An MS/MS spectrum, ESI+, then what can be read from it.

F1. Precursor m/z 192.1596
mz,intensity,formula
81.070,2,C6H9+
98.097,29,C6H12N+ (C3H10O3 lost)
100.076,2,
114.091,5,C6H12NO+ (C3H10O2 lost)
116.107,14,C6H14NO+ (C3H8O2 lost)
119.049,25,
134.118,2,
138.128,2,C9H16N+ (3 H2O lost)
139.075,2,
156.138,21,C9H18NO+ (2 H2O lost)
157.086,3,
174.149,76,C9H20NO2+ (H2O lost)
192.159,100,precursor
Call: Triisopropanolamine, C9H21NO3, [M+H]+, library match (level 2). SMILES CC(O)CN(CC(C)O)CC(C)O. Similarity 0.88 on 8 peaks. Observed at 47 s.

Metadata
Source given for the study: environmental samples
MS platform: Q Exactive
Study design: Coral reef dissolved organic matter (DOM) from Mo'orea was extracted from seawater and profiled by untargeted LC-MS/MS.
Method: Q Exactive LC-MS/MS, PPL extract
Material: seawater DOM (PPL extract)
Setting: coral reef, Mo'orea
Project: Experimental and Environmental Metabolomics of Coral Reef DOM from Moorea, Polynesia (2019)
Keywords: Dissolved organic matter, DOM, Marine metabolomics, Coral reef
